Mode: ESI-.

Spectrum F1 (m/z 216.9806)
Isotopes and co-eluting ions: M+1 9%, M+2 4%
93.0342=999 [C6H5O-], 94.0376=90, 123.0084=69, 124.0164=122, 137.0242=635 [C7H5O3- (loss of SO3)], 138.0280=44, 146.0819=76
ID: Best ion formula, uncertain: C7H5O6S-. RT 111 s. Collision energy 15.
Chance of each structure for C7H6O6S [M-H]-: 4-Hydroxybenzoic acid sulfate, O=C(O)c1ccc(OS(=O)(=O)O)cc1 0.11 | 3-Hydroxybenzoic acid sulfate, O=C(O)c1cccc(OS(=O)(=O)O)c1 0.10 | not listed 0.79

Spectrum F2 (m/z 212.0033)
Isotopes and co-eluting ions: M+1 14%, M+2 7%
77.0398=60 [C6H5-], 79.9574=172, 80.9651=74 [HO3S-], 104.0507=68 [C7H6N-], 132.0454=999 [C8H6NO- (loss of SO3)], 133.0491=87, 212.0019=410 [precursor]
ID: The ion is C8H6NO4S-. RT 140 s. Collision energy 15.

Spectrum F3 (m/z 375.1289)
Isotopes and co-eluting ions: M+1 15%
57.0860=8, 71.0142=13 [C3H3O2-], 73.0296=22 [C3H5O2-], 75.0086=28 [C2H3O3-], 84.0217=9, 85.0295=117 [C4H5O2-], 87.0083=21 [C3H3O3-], 95.0128=8 [C5H3O2-], 99.0084=20 [C4H3O3-], 113.0251=117 [C5H5O3-], 114.0255=9, 115.0035=8 [C4H3O4-], 116.0117=10, 125.0617=42 [C7H9O2-], 135.0473=7, 144.0466=10, 147.0415=8, 150.0560=8, 153.0566=9 [C8H9O3-], 157.0135=11 [C6H5O5-], 175.0279=10, 181.0861=40 [C10H13O3-], 181.9913=33, 199.0963=39 [C10H15O4-], 201.1133=12 [C10H17O4-], 203.0022=7, 216.9818=7, 264.9428=8, 271.1173=9 [C13H19O6-], 315.1064=10 [C14H19O8- (loss of C2H4O2)], 316.1136=9, 331.1396=51 [C15H23O8- (loss of CO2)], 332.1437=7, 357.1184=69 [C16H21O9- (loss of H2O)], 358.1214=25, 375.1285=999 [precursor]
ID: Ion C16H23O10-, likely [M-H]- of C16H24O10; structure open. RT 123 s. Collision energy 15.

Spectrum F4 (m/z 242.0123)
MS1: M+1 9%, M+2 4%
79.9568=29, 119.0373=81, 119.0503=37, 147.0323=999, 148.0356=95, 162.0559=280 [C9H8NO2- (loss of SO3)], 163.0599=45, 164.0838=20, 165.0549=36, 165.0928=52, 181.1345=48, 242.0128=74 [precursor]
ID: Ion C9H8NO5S-, likely [M-H]- of C9H9NO5S; structure open. RT 158 s. Collision energy 15.
Chance of each structure for C9H9NO5S [M-H]-: (6-methoxy-1H-indol-5-yl) hydrogen sulfate, COc1cc2[nH]ccc2cc1OS(=O)(=O)O 0.18 | COc1cc(CC#N)ccc1OS(=O)(=O)O (in silico) 0.03 | not listed 0.79

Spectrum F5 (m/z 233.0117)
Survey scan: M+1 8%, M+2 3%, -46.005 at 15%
78.0426=44, 78.9567=63, 107.0487=154, 109.0320=64, 110.0304=47, 111.1429=64, 113.0596=98 [C6H9O2-], 120.0210=378, 121.0255=95, 123.0441=53 [C7H7O2-], 129.0164=115, 135.0449=626 [C8H7O2- (loss of H2O4S)], 136.0453=27, 136.0499=107, 137.0261=52, 138.0314=719, 139.0062=64, 139.0364=112, 140.0089=198, 140.0154=76, 140.1325=53, 151.0387=53, 153.0190=58 [C7H5O4- (loss of CH4O2S)], 153.0553=999 [C8H9O3- (loss of SO3)], 154.0500=81, 163.0406=145, 164.0713=87, 176.9371=62, 203.0056=67, 219.9696=67
ID: The ion is C8H9O6S-. Class: Organic sulfuric acids and derivatives. RT 104 s. Collision energy 15.

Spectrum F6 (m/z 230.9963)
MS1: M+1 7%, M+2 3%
91.0185=96, 92.0272=23, 93.0344=59 [C6H5O-], 108.0449=36, 110.9764=26, 119.0133=53, 121.0292=115 [C7H5O2-], 150.0559=121, 151.0398=999 [C8H7O3- (loss of SO3)], 152.0432=95
ID: The ion is C8H7O6S-. Class: Organic sulfuric acids and derivatives. RT 149 s. Collision energy 15.

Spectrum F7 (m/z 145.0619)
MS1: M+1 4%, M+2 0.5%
84.0445=302 [C4H6NO- (loss of CH3NO2)], 101.0714=210 [C4H9N2O- (loss of CO2)], 118.0319=394, 127.0507=999 [C5H7N2O2- (loss of H2O)], 142.0358=276
ID: Ion C5H9N2O3-, likely [M-H]- of C5H10N2O3; structure open. RT 146 s. Collision energy 15.
Chance of each structure for C5H10N2O3 [M-H]-: Isoglutamine, NC(=O)C(N)CCC(=O)O 0.18 | Glutamine, NC(=O)CCC(N)C(=O)O 0.12 | 5,5-diamino-4-oxopentanoic acid, NC(N)C(=O)CCC(=O)O 0.05 | not listed 0.65

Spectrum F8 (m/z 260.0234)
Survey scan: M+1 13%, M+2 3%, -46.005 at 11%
74.0265=60, 79.0539=20, 79.9578=57, 80.9665=21, 93.0343=199 [C6H5O-], 107.0502=63 [C7H7O-], 118.9436=30, 119.0503=818 [C8H7O-], 120.0539=146, 121.0299=196 [C7H5O2-], 122.0367=21, 134.0623=39, 135.0453=98 [C8H7O2-], 135.0631=33, 136.0686=31, 136.0771=106 [C8H10NO-], 150.0298=94, 150.0345=106, 155.1493=26, 163.0354=42, 163.0420=191, 164.0443=79, 165.0481=24, 180.0667=999 [C9H10NO3- (loss of SO3)], 181.0587=27, 181.0656=55, 181.0715=143, 199.0054=397, 200.0132=65, 201.0105=22, 207.8720=23, 215.0002=327, 215.0044=152, 216.9981=52, 217.1210=32, 260.0237=216 [precursor]
ID: The ion is C9H10NO6S-. RT 73 s. Collision energy 15.

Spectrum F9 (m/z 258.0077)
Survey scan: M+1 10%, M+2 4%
74.0246=28, 93.0360=24, 107.0363=25, 107.0523=24, 108.0427=21, 108.0471=22, 119.0500=265 [C8H7O-], 124.0298=24, 134.0235=20, 134.0613=324 [C8H8NO-], 135.0325=50, 135.0462=48 [C8H7O2-], 135.0641=46, 136.0760=32, 149.0595=28, 150.0557=182 [C8H8NO2-], 152.0234=24, 160.0415=147 [C9H6NO2- (loss of H2O4S)], 161.0506=32, 162.0177=22, 163.0266=129, 163.0410=66 [C9H7O3- (loss of HNO3S)], 166.8677=25, 167.0463=24, 176.0352=77 [C9H6NO3- (loss of H2O3S)], 178.0511=999 [C9H8NO3- (loss of SO3)], 179.0559=78, 180.0670=237, 199.0062=120 [C8H7O4S- (loss of CHNO2)], 206.7610=21, 214.9998=52, 258.0066=130 [precursor]
ID: Ion C9H8NO6S-, likely [M-H]- of C9H9NO6S; structure open. RT 80 s. Collision energy 15.

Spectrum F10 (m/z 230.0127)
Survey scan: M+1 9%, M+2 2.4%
79.9554=31, 84.0453=21, 91.0196=24, 106.0428=33, 107.0500=999 [C7H7O-], 108.0238=24, 108.0455=93 [C6H6NO-], 108.0533=42, 109.0295=60 [C6H5O2-], 149.0430=31, 149.0606=35, 150.0437=38, 150.0575=24, 151.0410=135 [C8H7O3- (loss of HNO2S)], 152.0341=190 [C7H6NO3- (loss of CH2O2S)], 153.0196=26, 187.0072=243 [C7H7O4S- (loss of HNCO)], 188.0087=22
ID: Ion C8H8NO5S-, likely [M-H]- of C8H9NO5S; structure open. RT 126 s. Collision energy 15.
Chance of each structure for C8H9NO5S [M-H]-: NC(=O)Cc1cccc(OS(=O)(=O)O)c1 (in silico) 0.18 | not listed 0.82

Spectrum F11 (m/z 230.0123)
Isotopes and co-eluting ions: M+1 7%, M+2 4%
57.9357=25, 68.0404=38, 79.9582=92, 80.9648=21, 83.0475=31, 84.9126=28, 103.0173=53, 107.0387=86, 107.0489=53 [C7H7O-], 107.0537=59, 108.0218=194, 108.0457=168 [C6H6NO-], 109.0266=95, 109.1060=38, 121.0554=25, 123.0457=26, 123.0797=25, 124.0151=29, 135.0466=23, 150.0304=58, 150.0561=999 [C8H8NO2- (loss of SO3)], 151.0399=402 [C8H7O3- (loss of HNO2S)], 151.0646=32, 151.0748=23, 152.0444=75, 152.0632=40, 152.0807=43, 152.8378=33, 153.0595=30, 156.9822=21, 172.0429=42, 174.0339=30, 175.9778=34, 179.8796=21, 189.0533=32, 201.0820=30
ID: Ion C8H8NO5S-, likely [M-H]- of C8H9NO5S; structure open. Class: Organic sulfuric acids and derivatives. RT 154 s. Collision energy 15.
Chance of each structure for C8H9NO5S [M-H]-: Paracetamol sulfate, CC(=O)Nc1ccc(OS(=O)(=O)O)cc1 0.32 | 2-Hydroxyacetanilide sulfate, CC(=O)Nc1ccccc1OS(=O)(=O)O 0.04 | not listed 0.64

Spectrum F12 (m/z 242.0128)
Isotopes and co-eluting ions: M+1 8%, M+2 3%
119.0499=48 [C8H7O-], 134.0614=55 [C8H8NO-], 146.0251=35, 147.0326=395, 148.0359=46, 162.0559=999 [C9H8NO2- (loss of SO3)], 163.0596=105, 242.0128=88 [precursor]
ID: Ion C9H8NO5S-, likely [M-H]- of C9H9NO5S; structure open. Class: Organic sulfuric acids and derivatives. RT 120 s. Collision energy 15.
Chance of each structure for C9H9NO5S [M-H]-: CC1C(=O)Nc2ccc(OS(=O)(=O)O)cc21 (in silico) 0.13 | 1-methyl-5,6-dioxo-2,3-dihydroindole-2-sulfonic acid, CN1C2=CC(=O)C(=O)C=C2CC1S(=O)(=O)O 0.07 | not listed 0.80

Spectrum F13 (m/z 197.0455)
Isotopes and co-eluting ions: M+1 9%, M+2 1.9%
92.0265=24, 113.9935=21, 137.0251=999 [C7H5O3- (loss of C2H4O2)], 138.0259=37, 138.0314=59, 138.0355=35, 138.0620=30
ID: The ion is C9H9O5-. RT 89 s. Collision energy 15.

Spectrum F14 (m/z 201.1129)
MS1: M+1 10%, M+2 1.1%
108.0219=36, 122.0373=157, 123.0450=999 [C7H7O2- (loss of C3H10O2)], 124.0485=85
ID: The ion is C10H17O4-. RT 162 s. Collision energy 15.

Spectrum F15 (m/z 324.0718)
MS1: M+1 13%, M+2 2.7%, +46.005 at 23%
59.0124=122, 72.9933=223 [C2HO3-], 85.0290=333 [C4H5O2-], 87.0093=101 [C3H3O3-], 89.0253=92 [C3H5O3-], 92.0501=200 [C6H6N-], 95.0147=117 [C5H3O2-], 99.0090=110 [C4H3O3-], 101.0247=255 [C4H5O3-], 103.0040=58 [C3H3O4-], 113.0242=534 [C5H5O3-], 115.0027=79 [C4H3O4-], 118.0294=105 [C7H4NO-], 120.0450=327 [C7H6NO-], 131.0375=308, 132.0460=725 [C8H6NO-], 133.0136=71 [C4H5O5-], 137.0258=120 [C7H5O3-], 144.0455=290 [C9H6NO-], 146.0253=146, 147.0326=391, 148.0401=514 [C8H6NO2-], 149.0426=92, 152.0350=58 [C7H6NO3-], 157.0144=78 [C6H5O5-], 158.0237=94, 160.0404=999 [C9H6NO2-], 161.0438=121, 174.0556=136 [C10H8NO2-], 176.0344=72 [C9H6NO3-], 193.0355=704 [C6H9O7-], 194.0366=68, 218.9797=88, 262.9937=57, 288.0929=56, 324.0727=571 [precursor]
ID: Ion C14H14NO8-, likely [M-H]- of C14H15NO8; structure open. RT 120 s. Collision energy 15.

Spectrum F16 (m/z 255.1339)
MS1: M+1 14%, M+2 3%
84.0456=53 [C4H6NO-], 99.0568=27, 101.0714=20, 109.0410=228 [C5H5N2O-], 127.0512=707 [C5H7N2O2-], 128.0346=189 [C5H6NO3-], 128.0540=31, 145.0619=999 [C5H9N2O3-], 146.0679=25, 177.0564=34, 187.0090=33
ID: Ion C12H19N2O4-, likely [M-H]- of C12H20N2O4; structure open. RT 185 s. Collision energy 15.
Chance of each structure for C12H20N2O4 [M-H]-: 5-amino-2-(hept-3-enoylamino)-5-oxopentanoic acid, CCCC=CCC(=O)NC(CCC(N)=O)C(=O)O (in silico) 0.14 | N(2)-[(2E)-3-methylhex-2-enoyl]-glutamine, CCCC(C)=CC(=O)NC(CCC(N)=O)C(=O)O 0.11 | not listed 0.75

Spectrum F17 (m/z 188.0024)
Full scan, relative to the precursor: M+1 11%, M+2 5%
78.9587=64, 79.9571=58, 79.9601=58, 87.0081=55 [C3H3O3-], 107.0381=72, 107.0488=240, 108.0211=181, 108.0454=999 [C6H6NO- (loss of SO3)], 108.8979=41, 109.0290=275 [C6H5O2- (loss of HNO2S)], 110.0325=31, 111.0076=201 [C5H3O3- (loss of CH3NOS)], 133.0266=33, 188.0007=49 [precursor]
ID: The ion is C6H6NO4S-. RT 88 s. Collision energy 15.

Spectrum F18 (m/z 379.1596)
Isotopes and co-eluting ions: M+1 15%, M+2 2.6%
57.0357=33 [C3H5O-], 71.0146=31 [C3H3O2-], 75.0096=24 [C2H3O3-], 85.0305=50 [C4H5O2-], 86.9774=16, 87.0099=21 [C3H3O3-], 99.0090=20 [C4H3O3-], 101.0246=16 [C4H5O3-], 113.0238=82 [C5H5O3-], 113.0957=17, 117.0178=18, 123.1197=16, 139.1114=19, 140.1076=15, 157.1229=20 [C9H17O2-], 167.1073=45 [C10H15O2-], 170.0459=40, 170.0509=15, 172.0968=47, 183.1033=21 [C10H15O3-], 184.1012=14, 185.1177=255 [C10H17O3-], 186.1211=30, 187.0728=18, 193.0335=18, 199.1339=28 [C11H19O3-], 203.1288=288 [C10H19O4-], 204.1309=48, 286.1055=19, 287.1169=50, 302.1429=23, 317.1594=21 [C15H25O7- (loss of CH2O3)], 319.1349=16, 361.1476=40 [C16H25O9- (loss of H2O)], 361.1552=35, 379.1605=999 [precursor]
ID: Ion C16H27O10-, likely [M-H]- of C16H28O10; structure open. RT 186 s. Collision energy 15.

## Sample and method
Acquired on: Waters SYNAPT G2-S
